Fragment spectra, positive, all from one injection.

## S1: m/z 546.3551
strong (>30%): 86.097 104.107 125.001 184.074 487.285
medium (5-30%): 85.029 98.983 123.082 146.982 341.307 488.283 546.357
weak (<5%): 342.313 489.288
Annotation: Ion formula C26H54NNaO7P+; adduct and structure open. (p = 1.00). Elutes at 3.2 min.
Peak assignments: m/z 85.029 C4H5O2+; m/z 86.097 C5H12N+; m/z 104.107 C5H14NO+; m/z 123.082 C8H11O+; m/z 146.982 C2H5NaO4P+; m/z 546.357 precursor

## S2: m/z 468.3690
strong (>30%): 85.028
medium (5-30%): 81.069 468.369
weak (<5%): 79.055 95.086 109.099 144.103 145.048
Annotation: [M+H]+ of CAR 20:2;O, C27H49NO5 (rule-based lipid annotation). Elutes at 2.8 min.
Peak assignments: m/z 81.069 C6H9+; m/z 85.028 C4H5O2+; m/z 144.103 C7H14NO2+; m/z 468.369 precursor

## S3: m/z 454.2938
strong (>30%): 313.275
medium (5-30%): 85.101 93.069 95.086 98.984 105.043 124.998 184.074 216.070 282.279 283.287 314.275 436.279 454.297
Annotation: Ion formula C21H45NO7P+; adduct and structure open. Likely class: Glycerophospholipids. (p = 0.98). Elutes at 2.9 min.
Peak assignments: m/z 85.101 C6H13+; m/z 93.069 C7H9+; m/z 95.086 C7H11+; m/z 98.984 H4O4P+; m/z 282.279 C18H36NO+; m/z 313.275 C19H37O3+; m/z 436.279 C21H43NO6P+; m/z 454.297 precursor

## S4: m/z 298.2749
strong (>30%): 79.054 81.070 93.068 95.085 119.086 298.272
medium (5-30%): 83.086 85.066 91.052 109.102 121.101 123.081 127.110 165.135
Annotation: Ion formula C18H36NO2+; adduct and structure open. (p = 0.97). Elutes at 3.1 min.
Peak assignments: m/z 79.054 C6H7+; m/z 81.070 C6H9+; m/z 83.086 C6H11+; m/z 85.066 C5H9O+; m/z 93.068 C7H9+; m/z 95.085 C7H11+; m/z 109.102 C8H13+; m/z 119.086 C9H11+; m/z 121.101 C9H13+; m/z 123.081 C8H11O+; m/z 127.110 C8H15O+; m/z 298.272 precursor
Ranked candidates for C18H35NO2 [M+H]+: 10-oxooctadecanamide, CCCCCCCCC(=O)CCCCCCCCC(N)=O 4%; 11-oxooctadecanamide, CCCCCCCC(=O)CCCCCCCCCC(N)=O 3%; not listed 93%

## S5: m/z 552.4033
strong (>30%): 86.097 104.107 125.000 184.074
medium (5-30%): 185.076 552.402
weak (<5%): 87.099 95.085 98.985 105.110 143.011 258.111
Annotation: Level 3: LPC 20:0 | C28H58NO7P | [M+H]+. Elutes at 3.5 min.
Peak assignments: m/z 86.097 C5H12N+; m/z 104.107 C5H14NO+; m/z 552.402 precursor

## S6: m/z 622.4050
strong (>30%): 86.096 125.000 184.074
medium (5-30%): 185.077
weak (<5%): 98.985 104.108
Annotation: Likely formula C31H61NO9P ([M]+, ion C31H61NO9P+). Likely class: Glycerophospholipids. (p = 0.95). Elutes at 3.3 min.
Peak assignments: m/z 86.096 C5H12N+; m/z 98.985 H4O4P+; m/z 104.108 C5H14NO+

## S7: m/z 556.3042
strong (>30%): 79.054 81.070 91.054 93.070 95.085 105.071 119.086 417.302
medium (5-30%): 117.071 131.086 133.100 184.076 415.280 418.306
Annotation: Ion formula C28H47NO8P+; adduct and structure open. Likely class: Glycerophospholipids. (p = 0.97). Elutes at 3.1 min.
Peak assignments: m/z 79.054 C6H7+; m/z 81.070 C6H9+; m/z 91.054 C7H7+; m/z 93.070 C7H9+; m/z 95.085 C7H11+; m/z 105.071 C8H9+; m/z 117.071 C9H9+; m/z 119.086 C9H11+; m/z 131.086 C10H11+; m/z 133.100 C10H13+; m/z 417.302 C26H41O4+

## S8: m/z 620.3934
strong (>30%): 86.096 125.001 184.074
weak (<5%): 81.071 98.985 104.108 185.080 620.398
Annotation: Ion formula C31H59NO9P+; adduct and structure open. Likely class: Glycerophospholipids. (p = 0.99). Elutes at 3.2 min.
Peak assignments: m/z 86.096 C5H12N+; m/z 620.398 precursor

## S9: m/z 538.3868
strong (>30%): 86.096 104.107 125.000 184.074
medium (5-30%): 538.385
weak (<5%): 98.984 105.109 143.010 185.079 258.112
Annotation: lysophosphatidylcholine; LPC 19:0; C27H56NO7P; [M+H]+. Elutes at 3.4 min.
Peak assignments: m/z 86.096 C5H12N+; m/z 98.984 H4O4P+; m/z 104.107 C5H14NO+; m/z 143.010 C2H8O5P+; m/z 538.385 precursor

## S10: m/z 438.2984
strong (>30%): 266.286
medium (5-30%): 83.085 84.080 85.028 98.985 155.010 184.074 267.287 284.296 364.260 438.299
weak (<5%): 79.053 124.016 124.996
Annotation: Level 3: C21H44NO6P | [M+H]+ | LPE O-16:1 or isomer. Elutes at 3.0 min.
Peak assignments: m/z 79.053 C6H7+; m/z 83.085 C6H11+; m/z 84.080 C5H10N+; m/z 98.985 H4O4P+; m/z 155.010 C3H8O5P+; m/z 266.286 C18H36N+; m/z 284.296 C18H38NO+; m/z 364.260 C18H39NO4P+; m/z 438.299 precursor

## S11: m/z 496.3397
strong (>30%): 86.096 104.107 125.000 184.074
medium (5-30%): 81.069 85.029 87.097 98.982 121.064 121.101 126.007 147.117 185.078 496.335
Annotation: Lipid: LPC 16:0 (C24H50NO7P, [M+H]+). Elutes at 3.5 min.
Peak assignments: m/z 81.069 C6H9+; m/z 85.029 C4H5O2+; m/z 86.096 C5H12N+; m/z 104.107 C5H14NO+; m/z 121.064 C8H9O+; m/z 121.101 C9H13+; m/z 147.117 C11H15+; m/z 496.335 precursor

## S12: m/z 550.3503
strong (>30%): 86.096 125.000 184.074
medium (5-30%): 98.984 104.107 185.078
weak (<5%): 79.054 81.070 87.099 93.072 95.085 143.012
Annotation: Ion formula C27H53NO8P+; adduct and structure open. Likely class: Glycerophospholipids. (p = 1.00). Elutes at 3.1 min.
Peak assignments: m/z 86.096 C5H12N+; m/z 98.984 H4O4P+; m/z 104.107 C5H14NO+

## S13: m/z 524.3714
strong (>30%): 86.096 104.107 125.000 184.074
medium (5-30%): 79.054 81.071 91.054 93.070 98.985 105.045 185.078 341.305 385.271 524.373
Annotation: Lipid: LPC 18:0 (C26H54NO7P, [M+H]+). Elutes at 3.6 min.
Peak assignments: m/z 79.054 C6H7+; m/z 81.071 C6H9+; m/z 86.096 C5H12N+; m/z 91.054 C7H7+; m/z 93.070 C7H9+; m/z 98.985 H4O4P+; m/z 104.107 C5H14NO+; m/z 341.305 C21H41O3+; m/z 385.271 C18H42O6P+; m/z 524.373 precursor

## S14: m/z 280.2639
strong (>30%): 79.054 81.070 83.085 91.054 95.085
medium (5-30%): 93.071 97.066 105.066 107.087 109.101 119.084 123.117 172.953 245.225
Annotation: Ion formula C18H34NO+; adduct and structure open. (p = 0.99). Elutes at 2.9 min.
Peak assignments: m/z 79.054 C6H7+; m/z 81.070 C6H9+; m/z 83.085 C6H11+; m/z 91.054 C7H7+; m/z 93.071 C7H9+; m/z 95.085 C7H11+; m/z 97.066 C6H9O+; m/z 109.101 C8H13+; m/z 123.117 C9H15+; m/z 245.225 C18H29+

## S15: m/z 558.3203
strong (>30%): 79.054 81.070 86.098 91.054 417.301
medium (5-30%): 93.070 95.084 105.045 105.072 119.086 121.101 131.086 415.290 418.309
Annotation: Ion formula C28H49NO8P+; adduct and structure open. Likely class: Glycerophospholipids. (p = 0.99). Elutes at 3.2 min.
Peak assignments: m/z 79.054 C6H7+; m/z 81.070 C6H9+; m/z 86.098 C5H12N+; m/z 91.054 C7H7+; m/z 93.070 C7H9+; m/z 95.084 C7H11+; m/z 119.086 C9H11+; m/z 121.101 C9H13+; m/z 131.086 C10H11+; m/z 417.301 C26H41O4+; m/z 418.309 C22H45NO4P+

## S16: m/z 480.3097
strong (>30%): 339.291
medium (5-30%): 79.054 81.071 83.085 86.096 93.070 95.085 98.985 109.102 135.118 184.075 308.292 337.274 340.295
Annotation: Ion formula C23H47NO7P+; adduct and structure open. Likely class: Glycerophospholipids. (p = 0.99). Elutes at 2.9 min.
Peak assignments: m/z 79.054 C6H7+; m/z 81.071 C6H9+; m/z 83.085 C6H11+; m/z 86.096 C5H12N+; m/z 93.070 C7H9+; m/z 95.085 C7H11+; m/z 98.985 H4O4P+; m/z 109.102 C8H13+; m/z 135.118 C10H15+; m/z 308.292 C20H38NO+; m/z 337.274 C21H37O3+; m/z 339.291 C21H39O3+

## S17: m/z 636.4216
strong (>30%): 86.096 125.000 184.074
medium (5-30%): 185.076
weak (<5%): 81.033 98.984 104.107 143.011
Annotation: Ion formula C32H63NO9P+; adduct and structure open. Likely class: Glycerophospholipids. (p = 0.99). Elutes at 3.4 min.
Peak assignments: m/z 86.096 C5H12N+

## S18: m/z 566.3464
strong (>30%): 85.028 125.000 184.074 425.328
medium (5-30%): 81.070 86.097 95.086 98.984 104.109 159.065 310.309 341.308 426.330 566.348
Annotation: Ion formula C27H53NO9P+; adduct and structure open. Likely class: Glycerophospholipids. (p = 0.95). Elutes at 3.3 min.
Peak assignments: m/z 81.070 C6H9+; m/z 85.028 C4H5O2+; m/z 86.097 C5H12N+; m/z 95.086 C7H11+; m/z 98.984 H4O4P+; m/z 159.065 C7H11O4+; m/z 310.309 C20H40NO+; m/z 425.328 C25H45O5+; m/z 566.348 precursor

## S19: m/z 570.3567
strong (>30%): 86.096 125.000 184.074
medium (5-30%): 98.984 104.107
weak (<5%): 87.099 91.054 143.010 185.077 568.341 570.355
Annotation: lysophosphatidylcholine; LPC 22:5; C30H52NO7P; [M+H]+. Elutes at 3.0 min.
Peak assignments: m/z 86.096 C5H12N+; m/z 98.984 H4O4P+; m/z 104.107 C5H14NO+; m/z 570.355 precursor

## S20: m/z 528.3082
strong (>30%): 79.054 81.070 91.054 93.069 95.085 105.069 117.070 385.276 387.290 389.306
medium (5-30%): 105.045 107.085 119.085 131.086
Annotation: Ion formula C27H47NO7P+; adduct and structure open. Likely class: Glycerophospholipids. (p = 0.97). Elutes at 3.0 min.
Peak assignments: m/z 79.054 C6H7+; m/z 81.070 C6H9+; m/z 91.054 C7H7+; m/z 93.069 C7H9+; m/z 95.085 C7H11+; m/z 105.069 C8H9+; m/z 107.085 C8H11+; m/z 117.070 C9H9+; m/z 119.085 C9H11+; m/z 131.086 C10H11+; m/z 385.276 C25H37O3+; m/z 387.290 C25H39O3+; m/z 389.306 C25H41O3+

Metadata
MS platform: maXis
Run type: pooled QC
Study: Heart sections from Trypanosoma cruzi-infected mice
